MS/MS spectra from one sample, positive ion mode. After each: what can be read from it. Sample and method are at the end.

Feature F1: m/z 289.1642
{"data": [[79.0547,50,"C6H7+"],[81.0704,86,"C6H9+"],[83.0496,140,"C5H7O+"],[83.0860,175,"C6H11+"],[97.1015,624,"C7H13+ (C7H12O6 lost)"],[98.1049,59],[101.0600,730,"C5H9O2+ (C9H16O4 lost)"],[102.0633,46],[107.0857,138,"C8H11+ (C6H14O6 lost)"],[111.0442,884,"C6H7O2+ (C8H18O4 lost)"],[112.0475,60],[125.0961,999,"C8H13O+ (C6H12O5 lost)"],[126.0994,106],[129.0546,624,"C6H9O3+ (C8H16O3 lost)"],[130.0580,47],[143.1065,691,"C8H15O2+ (C6H10O4 lost)"],[144.1099,70],[147.0650,416,"C6H11O4+ (C8H14O2 lost)"],[252.1952,46],[253.1427,173,"C14H21O4+ (2 H2O lost)"],[270.2057,101],[271.2102,47]]}
ID: The ion is C14H25O6+. (p = 0.99). Elutes at 3.6 min.

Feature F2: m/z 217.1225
{"data": [[81.0704,36],[83.0860,41,"C6H11+ (C8H6O2 lost)"],[93.0703,25],[95.0859,107,"C7H11+ (C7H6O2 lost)"],[97.0650,19],[97.1015,36],[107.0495,20],[107.0858,37],[111.0807,20],[121.0285,293,"C7H5O2+ (C7H12 lost)"],[121.1012,26],[122.0319,28],[123.0805,999,"C8H11O+ (C6H6O lost)"],[124.0838,102],[163.1479,85],[164.1514,21],[181.1584,41],[189.0909,25],[198.1849,20],[199.1115,19],[202.0985,31],[217.1222,368,"C14H17O2+ (precursor)"]]}
ID: The ion is C14H17O2+. (p = 0.99). Elutes at 3.5 min.

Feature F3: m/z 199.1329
{"data": [[79.0547,264,"C6H7+ (C5H12O3 lost)"],[81.0704,303,"C6H9+ (C5H10O3 lost)"],[83.0496,111,"C5H7O+ (C6H12O2 lost)"],[83.0860,280,"C6H11+ (C5H8O3 lost)"],[85.0652,58,"C5H9O+ (C6H10O2 lost)"],[91.0546,55,"C7H7+ (C4H12O3 lost)"],[93.0702,554,"C7H9+ (C4H10O3 lost)"],[94.0735,51],[95.0859,359,"C7H11+ (C4H8O3 lost)"],[97.0651,516,"C6H9O+ (C5H10O2 lost)"],[101.0600,52,"C5H9O2+ (C6H10O lost)"],[107.0857,609,"C8H11+ (C3H8O3 lost)"],[108.0891,61],[109.1013,193,"C8H13+ (C3H6O3 lost)"],[111.0806,170,"C7H11O+ (C4H8O2 lost)"],[111.1169,163,"C8H15+ (C3H4O3 lost)"],[121.1012,112,"C9H13+ (C2H6O3 lost)"],[135.1167,999,"C10H15+ (CH2O2 + H2O lost)"],[136.1200,149],[145.1010,83,"C11H13+ (3 H2O lost)"],[153.1272,235,"C10H17O+ (CH2O2 lost)"],[163.1114,51,"C11H15O+ (2 H2O lost)"]]}
ID: The ion is C11H19O3+. (p = 1.00). Elutes at 3.6 min.

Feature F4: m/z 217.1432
{"data": [[79.0547,93,"C6H7+ (C5H14O4 lost)"],[81.0704,178,"C6H9+ (C5H12O4 lost)"],[83.0497,57,"C5H7O+ (C6H14O3 lost)"],[83.0860,116,"C6H11+ (C5H10O4 lost)"],[93.0703,191,"C7H9+ (C4H12O4 lost)"],[95.0859,206,"C7H11+ (C4H10O4 lost)"],[97.0651,274,"C6H9O+ (C5H12O3 lost)"],[107.0858,258,"C8H11+ (C3H10O4 lost)"],[109.1014,117,"C8H13+ (C3H8O4 lost)"],[111.0806,86,"C7H11O+ (C4H10O3 lost)"],[111.1171,106,"C8H15+ (C3H6O4 lost)"],[121.1012,89,"C9H13+ (C2H8O4 lost)"],[135.1167,999,"C10H15+ (CH6O4 lost)"],[136.1200,149],[145.1011,94,"C11H13+ (H8O4 lost)"],[153.1272,675,"C10H17O+ (CH2O2 + H2O lost)"],[154.1306,93],[159.1169,54],[163.1116,104,"C11H15O+ (3 H2O lost)"],[181.1222,78,"C11H17O2+ (2 H2O lost)"],[199.1322,61,"C11H19O3+ (H2O lost)"],[217.1428,659,"C11H21O4+ (precursor)"]]}
ID: The ion is C11H21O4+. Likely class: Fatty Acyls. (p = 1.00). Elutes at 3.6 min.

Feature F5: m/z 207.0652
{"data": [[91.0546,132,"C7H7+ (C4H4O4 lost)"],[93.0338,79,"C6H5O+ (C5H6O3 lost)"],[93.0702,78,"C7H9+ (C4H2O4 lost)"],[95.0495,53,"C6H7O+ (C5H4O3 lost)"],[106.0415,160,"C7H6O+•"],[119.0492,212,"C8H7O+ (C3H4O3 lost)"],[121.0648,273,"C8H9O+ (C3H2O3 lost)"],[123.0804,52,"C8H11O+ (C3O3 lost)"],[125.0597,61,"C7H9O2+ (C4H2O2 lost)"],[136.0518,65,"C8H8O2+•"],[147.0438,252,"C9H7O2+ (C2H4O2 lost)"],[149.0595,394,"C9H9O2+ (C2H2O2 lost)"],[149.0958,69],[151.0751,169,"C9H11O2+ (C2O2 lost)"],[153.0907,69],[164.0464,248,"C9H8O3+•"],[177.0544,191,"C10H9O3+ (CH2O lost)"],[179.0699,337,"C10H11O3+ (CO lost)"],[180.0735,51],[181.0857,81],[192.0412,107,"C10H8O4+•"],[207.0648,999,"C11H11O4+ (precursor)"]]}
ID: The ion is C11H11O4+. (p = 1.00). Elutes at 3.6 min.

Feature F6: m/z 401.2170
{"data": [[79.0547,93,"C6H7+"],[81.0704,84,"C6H9+"],[83.0860,999,"C6H11+"],[86.0969,79],[93.0703,99,"C7H9+"],[97.1015,642,"C7H13+"],[107.0858,183,"C8H11+"],[111.0806,473,"C7H11O+"],[125.0961,738,"C8H13O+"],[126.0994,75],[129.0910,98,"C7H13O2+"],[135.0804,88,"C9H11O+"],[139.0753,90,"C8H11O2+"],[157.0857,230,"C8H13O3+"],[167.0701,78,"C9H11O3+"],[171.1014,119,"C9H15O3+"],[175.0963,561,"C8H15O4+"],[189.1119,507,"C9H17O4+"],[213.1118,256,"C11H17O4+ (C9H16O4 lost)"],[227.1273,320,"C12H19O4+ (C8H14O4 lost)"],[383.2050,98,"C20H31O7+ (H2O lost)"],[401.2157,613,"C20H33O8+ (precursor)"]]}
ID: Ion formula probably C20H33O8+. (p = 0.70). Elutes at 3.7 min.

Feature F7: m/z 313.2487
{"data": [[81.0704,74,"C6H9+"],[95.0859,72,"C7H11+"],[99.0920,999,"C5H11N2+"],[100.0760,570,"C5H10NO+"],[107.0858,48,"C8H11+"],[109.1014,57,"C8H13+"],[117.1023,287,"C5H13N2O+ (C12H20O2 lost)"],[123.0805,46,"C8H11O+ (C9H22N2O2 lost)"],[123.1168,50,"C9H15+ (C8H18N2O3 lost)"],[125.0961,48,"C8H13O+ (C9H20N2O2 lost)"],[149.0595,102,"C9H9O2+ (C8H24N2O lost)"],[212.2005,57,"C13H26NO+ (C4H7NO2 lost)"],[238.2161,46,"C15H28NO+ (C2H5NO2 lost)"],[254.2110,476,"C15H28NO2+ (C2H5NO lost)"],[255.2143,86],[268.2264,64,"C16H30NO2+ (CH3NO lost)"],[282.2422,79],[283.0957,53],[285.2531,242,"C16H33N2O2+ (CO lost)"],[295.2379,60,"C17H31N2O2+ (H2O lost)"],[297.2530,77],[313.2488,289,"C17H33N2O3+ (precursor)"]]}
ID: C17H33N2O3+; most likely C17H32N2O3 as [M+H]+. No structure assigned. (p = 0.83). Elutes at 3.6 min.

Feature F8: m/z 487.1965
{"data": [[80.0550,56],[87.0446,94,"C4H7O2+"],[89.0602,297,"C4H9O2+"],[102.0679,82],[107.0494,205,"C7H7O+"],[125.0963,41,"C8H13O+"],[133.0648,224,"C9H9O+"],[133.0858,177],[147.0803,82,"C10H11O+"],[153.0546,129,"C8H9O3+"],[161.0961,39],[177.0546,185,"C10H9O3+"],[177.1121,52,"C8H17O4+"],[178.0622,138,"C10H10O3+•"],[179.0702,64,"C10H11O3+"],[185.0959,71,"C13H13O+"],[191.0702,100,"C11H11O3+"],[219.1012,45,"C13H15O3+"],[271.0962,37],[325.1075,47,"C19H17O5+ (C7H14O4 lost)"],[325.1430,999,"C20H21O4+ (C6H10O5 lost)"],[326.1464,270]]}
ID: Formula only (level 4): ion C26H31O9+; adduct uncertain. Elutes at 3.7 min.

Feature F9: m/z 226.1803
{"data": [[81.0704,249,"C6H9+ (C7H15NO2 lost)"],[83.0860,233,"C6H11+ (C7H13NO2 lost)"],[93.0702,103,"C7H9+ (C6H15NO2 lost)"],[95.0858,217,"C7H11+ (C6H13NO2 lost)"],[97.0651,71,"C6H9O+ (C7H15NO lost)"],[97.1015,185,"C7H13+ (C6H11NO2 lost)"],[100.0759,59,"C5H10NO+ (C8H14O lost)"],[107.0857,192,"C8H11+ (C5H13NO2 lost)"],[109.1013,77,"C8H13+ (C5H11NO2 lost)"],[111.0806,81,"C7H11O+ (C6H13NO lost)"],[114.0914,58,"C6H12NO+ (C7H12O lost)"],[121.1012,166,"C9H13+ (C4H11NO2 lost)"],[124.1120,74,"C8H14N+ (C5H10O2 lost)"],[125.0961,73,"C8H13O+ (C5H11NO lost)"],[163.1478,338,"C12H19+ (CH5NO2 lost)"],[173.1322,99,"C13H17+ (2 H2O + NH3 lost)"],[180.1744,676,"C12H22N+ (CH2O2 lost)"],[181.1583,129,"C12H21O+ (CH3NO lost)"],[181.1776,101],[198.1849,108],[208.1692,77,"C13H22NO+ (H2O lost)"],[226.1797,999,"C13H24NO2+ (precursor)"]]}
ID: Level 3: related to the [M+H-H2O]+ ion of Brassylic acid, O=C(O)CCCCCCCCCCCC(=O)O, with +HN -O (-0.9840 Da). 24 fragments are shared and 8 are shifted. That gives C13H24NO2+. Most simply O replaced by NH (such as acid to amide), position undetermined. The formula is firmer than the structure. Elutes at 3.8 min.

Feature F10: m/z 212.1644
{"data": [[81.0704,205,"C6H9+ (C6H13NO2 lost)"],[83.0860,270,"C6H11+ (C6H11NO2 lost)"],[93.0702,201,"C7H9+ (C5H13NO2 lost)"],[95.0859,143,"C7H11+ (C5H11NO2 lost)"],[97.0651,110,"C6H9O+ (C6H13NO lost)"],[100.0760,76,"C5H10NO+ (C7H12O lost)"],[107.0857,193,"C8H11+ (C4H11NO2 lost)"],[109.1014,89,"C8H13+ (C4H9NO2 lost)"],[111.0806,115,"C7H11O+ (C5H11NO lost)"],[114.0915,72,"C6H12NO+ (C6H10O lost)"],[121.1012,129,"C9H13+ (C3H9NO2 lost)"],[135.1167,62,"C10H15+ (C2H7NO2 lost)"],[149.1323,495,"C11H17+ (CH5NO2 lost)"],[150.1357,63],[153.0908,74,"C9H13O2+ (C3H9N lost)"],[159.1166,81,"C12H15+ (2 H2O + NH3 lost)"],[166.1588,620,"C11H20N+ (CH2O2 lost)"],[167.1427,184,"C11H19O+ (CH3NO lost)"],[167.1620,80],[184.1694,223,"C11H22NO+ (CO lost)"],[194.1534,69,"C12H20NO+ (H2O lost)"],[212.1642,999,"C12H22NO2+ (precursor)"]]}
ID: The ion is C12H22NO2+. (p = 1.00). Elutes at 3.4 min.

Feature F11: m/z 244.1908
{"data": [[81.0703,80,"C6H9+ (C7H17NO3 lost)"],[83.0860,79,"C6H11+ (C7H15NO3 lost)"],[93.0702,31],[95.0858,70,"C7H11+ (C6H15NO3 lost)"],[97.0651,25],[97.1014,70,"C7H13+ (C6H13NO3 lost)"],[107.0857,64,"C8H11+ (C5H15NO3 lost)"],[111.0806,27],[121.1012,53,"C9H13+ (C4H13NO3 lost)"],[124.1120,26],[125.0960,40],[138.1275,19],[163.1478,147,"C12H19+ (CH7NO3 lost)"],[164.1512,23],[173.1322,44,"C13H17+ (H9NO3 lost)"],[180.1743,282,"C12H22N+ (CH2O2 + H2O lost)"],[181.1585,62,"C12H21O+ (CH5NO2 lost)"],[181.1777,44],[198.1849,59,"C12H24NO+ (CH2O2 lost)"],[208.1691,58,"C13H22NO+ (2 H2O lost)"],[226.1796,999,"C13H24NO2+ (H2O lost)"],[227.1830,179]]}
ID: C13H26NO3+; most likely C13H25NO3 as [M+H]+. No structure assigned. Likely class: Fatty Acyls. (p = 0.97). Elutes at 3.8 min.
Ranked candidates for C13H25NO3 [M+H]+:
- 13-amino-13-oxotridecanoic acid, NC(=O)CCCCCCCCCCCC(=O)O (in silico), p=0.21
- other, p=0.79

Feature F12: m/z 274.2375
{"data": [[81.0704,37],[83.0860,46,"C6H11+ (C9H21NO3 lost)"],[93.0703,32],[95.0859,31],[97.1016,31],[99.0444,25],[105.0702,23],[107.0860,23],[109.1013,26],[119.0858,25],[121.1012,37],[133.1010,21],[135.0803,60,"C9H11O+ (C6H21NO2 lost)"],[135.1165,21],[139.1116,45,"C9H15O+ (C6H17NO2 lost)"],[147.1168,22],[156.1746,999,"C10H22N+ (C5H10O3 lost)"],[157.1781,122],[159.1166,20],[202.1799,397,"C11H24NO2+ (C4H8O lost)"],[203.1835,57],[274.2374,240,"C15H32NO3+ (precursor)"]]}
ID: C15H32NO3+; most likely C15H31NO3 as [M+H]+. No structure assigned. (p = 0.97). Elutes at 3.6 min.

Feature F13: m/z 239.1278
{"data": [[89.0601,14],[91.0546,14],[95.0495,31],[105.0338,999,"C7H5O+ (C6H14O3 lost)"],[106.0370,91],[163.0751,902,"C10H11O2+ (C3H8O2 lost)"],[164.0785,120]]}
ID: C13H19O4+; most likely C13H18O4 as [M+H]+. No structure assigned. Likely class: Benzene and substituted derivatives. (p = 0.97). Elutes at 3.7 min.

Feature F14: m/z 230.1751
{"data": [[81.0704,59,"C6H9+ (C6H15NO3 lost)"],[83.0860,82,"C6H11+ (C6H13NO3 lost)"],[93.0703,55,"C7H9+ (C5H15NO3 lost)"],[95.0859,32],[97.0652,32],[107.0858,42,"C8H11+ (C4H13NO3 lost)"],[109.1013,25],[111.0807,37],[121.1013,34],[130.1226,31],[149.1323,195,"C11H17+ (CH7NO3 lost)"],[150.1357,27],[159.1167,35],[166.1589,235,"C11H20N+ (CH2O2 + H2O lost)"],[167.1428,90,"C11H19O+ (CH5NO2 lost)"],[167.1620,30],[177.1272,23],[184.1695,79,"C11H22NO+ (CH2O2 lost)"],[194.1537,51,"C12H20NO+ (2 H2O lost)"],[212.1643,999,"C12H22NO2+ (H2O lost)"],[213.1482,24],[213.1673,173]]}
ID: C12H24NO3+; most likely C12H23NO3 as [M+H]+. No structure assigned. Likely class: Fatty Acyls. (p = 0.97). Elutes at 3.4 min.
Ranked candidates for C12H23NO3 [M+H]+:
- 12-amino-12-oxododecanoic acid, NC(=O)CCCCCCCCCCC(=O)O (in silico), p=0.21
- other, p=0.79

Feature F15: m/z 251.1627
{"data": [[81.0704,82,"C6H9+ (C9H14O3 lost)"],[85.0654,113,"C5H9O+ (C10H14O2 lost)"],[93.0703,213,"C7H9+ (C8H14O3 lost)"],[95.0496,72],[95.0859,92,"C7H11+ (C8H12O3 lost)"],[99.0444,91,"C5H7O2+ (C10H16O lost)"],[105.0702,83,"C8H9+ (C7H14O3 lost)"],[107.0870,116],[109.0650,88,"C7H9O+ (C8H14O2 lost)"],[109.1015,73,"C8H13+ (C7H10O3 lost)"],[119.0856,67,"C9H11+ (C6H12O3 lost)"],[123.0805,146,"C8H11O+ (C7H12O2 lost)"],[125.0962,151,"C8H13O+ (C7H10O2 lost)"],[133.1012,188],[135.0805,74,"C9H11O+ (C6H12O2 lost)"],[147.1167,89,"C11H15+ (C4H8O3 lost)"],[151.1117,130],[169.1222,73,"C10H17O2+ (C5H6O lost)"],[175.1116,111],[209.0963,86],[233.1531,125,"C15H21O2+ (H2O lost)"],[251.1617,999,"C15H23O3+ (precursor)"]]}
ID: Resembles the [M+H-2H2O]+ spectrum of 5-hydroxyculmorin (CC1(C)C(O)CCC2(C)C3C(O)CC2(C)C(O)C31, m/z 219.1743); the precursor differs by +O2. (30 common, 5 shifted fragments) That gives C15H23O3+. The link is tentative. Elutes at 3.6 min.

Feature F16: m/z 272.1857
{"data": [[81.0704,45,"C6H9+ (C8H17NO4 lost)"],[83.0860,34],[95.0859,51,"C7H11+ (C7H15NO4 lost)"],[97.1015,67,"C7H13+ (C7H13NO4 lost)"],[100.0760,312,"C5H10NO+ (C9H16O3 lost)"],[101.0600,81,"C5H9O2+ (C9H17NO2 lost)"],[109.1014,92,"C8H13+ (C6H13NO4 lost)"],[111.0442,106,"C6H7O2+ (C8H19NO2 lost)"],[125.0961,60,"C8H13O+ (C6H13NO3 lost)"],[128.0705,61,"C6H10NO2+ (C8H16O2 lost)"],[129.0546,37],[135.0803,178,"C9H11O+ (C5H15NO3 lost)"],[137.0959,194,"C9H13O+ (C5H13NO3 lost)"],[154.1224,446,"C9H16NO+ (C5H10O3 lost)"],[155.1260,46],[156.1744,56,"C10H22N+ (C4H4O4 lost)"],[182.1175,36],[226.1798,999,"C13H24NO2+ (CH2O2 lost)"],[227.1831,179],[254.1745,511,"C14H24NO3+ (H2O lost)"],[255.1783,102],[272.1848,69,"C14H26NO4+ (precursor)"]]}
ID: C14H26NO4+; most likely C14H25NO4 as [M+H]+. No structure assigned. (p = 0.82). Elutes at 3.6 min.

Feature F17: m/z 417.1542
{"data": [[81.0705,59,"C6H9+"],[89.0602,80,"C4H9O2+"],[99.0444,254,"C5H7O2+"],[107.0495,60,"C7H7O+"],[117.0700,63,"C9H9+"],[125.0962,81,"C8H13O+"],[131.0492,75,"C9H7O+"],[135.0804,58,"C9H11O+"],[163.0751,87,"C10H11O2+"],[167.0702,999,"C9H11O3+"],[168.0735,108],[173.0596,212,"C11H9O2+"],[181.0493,601,"C9H9O4+"],[182.0530,68],[191.0700,395,"C11H11O3+"],[192.0733,63],[205.0858,87,"C12H13O3+"],[227.1270,73,"C12H19O4+ (C10H6O4 lost)"],[233.0806,97,"C13H13O4+ (C9H12O4 lost)"],[330.1095,75],[387.1431,102,"C21H23O7+ (CH2O lost)"],[417.1524,224,"C22H25O8+ (precursor)"]]}
ID: The ion is C22H25O8+. (p = 0.96). Elutes at 3.6 min.

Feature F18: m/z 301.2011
{"data": [[81.0712,68],[83.0496,127,"C5H7O+"],[93.0703,52,"C7H9+"],[95.0860,85,"C7H11+"],[100.0760,265],[101.0600,290,"C5H9O2+"],[111.0443,539,"C6H7O2+ (C10H22O3 lost)"],[118.0878,78],[123.1169,64,"C9H15+ (C7H14O5 lost)"],[129.0546,463,"C6H9O3+ (C10H20O2 lost)"],[133.1011,60],[137.0596,644,"C8H9O2+ (C8H20O3 lost)"],[147.0650,301,"C6H11O4+ (C10H18O lost)"],[181.0670,82],[186.1880,52],[197.1168,77,"C11H17O3+ (C5H12O2 lost)"],[213.0907,69],[215.1306,125],[241.0856,102],[261.1094,102],[284.1902,91],[301.2006,999,"C16H29O5+ (precursor)"]]}
ID: The ion is C16H29O5+. (p = 0.97). Elutes at 3.8 min.

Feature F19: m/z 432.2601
{"data": [[81.0712,84],[83.0860,94,"C6H11+"],[87.0445,78,"C4H7O2+"],[89.0601,196,"C4H9O2+"],[97.1015,216,"C7H13+"],[99.0444,78,"C5H7O2+"],[107.0857,219,"C8H11+"],[123.0441,73,"C7H7O2+"],[125.0961,321,"C8H13O+"],[133.0858,122],[135.0803,200,"C9H11O+"],[142.1223,75,"C8H16NO+"],[153.0910,159,"C9H13O2+"],[170.1173,999,"C9H16NO2+"],[171.1229,125],[181.0493,122,"C9H9O4+"],[189.1118,175,"C9H17O4+"],[227.1273,430,"C12H19O4+"],[244.1540,98,"C12H22NO4+ (C9H16O4 lost)"],[245.1419,141],[414.2477,321,"C21H36NO7+ (H2O lost)"],[415.2520,118]]}
ID: C21H38NO8+; most likely C21H37NO8 as [M+H]+. No structure assigned. (p = 0.91). Elutes at 3.7 min.

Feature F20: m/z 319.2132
{"data": [[83.0496,129,"C5H7O+"],[93.0702,30],[95.0495,34],[95.0861,30],[101.0600,538,"C5H9O2+"],[102.0633,35],[107.0858,41,"C8H11+"],[111.0443,803,"C6H7O2+"],[112.0476,63],[129.0546,803,"C6H9O3+ (C10H22O3 lost)"],[130.0579,64],[133.1012,35],[135.0804,40],[147.0650,624,"C6H11O4+ (C10H20O2 lost)"],[148.0684,48],[151.1116,36],[179.1064,66],[197.1169,111],[215.1275,999,"C11H19O4+ (C5H12O2 lost)"],[216.1308,152],[301.2006,723,"C16H29O5+ (H2O lost)"],[302.2043,177]]}
ID: C16H31O6+; most likely C16H30O6 as [M+H]+. No structure assigned. Likely class: Fatty Acyls. (p = 0.98). Elutes at 3.8 min.
Ranked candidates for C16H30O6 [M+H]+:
- bis(3-hydroxy-2,2-dimethylpropyl) hexanedioate, CC(C)(CO)COC(=O)CCCCC(=O)OCC(C)(C)CO, p=0.21
- bis(5-hydroxypentyl) hexanedioate, O=C(CCCCC(=O)OCCCCCO)OCCCCCO, p=0.05
- other, p=0.74

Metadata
Source given for the study: environmental samples
Mass spectrometer: Q Exactive
Preparation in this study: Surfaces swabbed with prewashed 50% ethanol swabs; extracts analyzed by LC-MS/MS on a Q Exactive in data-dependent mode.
Sample metadata: extract: 50% ethanol swab; material: surface swab; setting: roommates apartment
Title: MS Human Habitat Group 4
Accession: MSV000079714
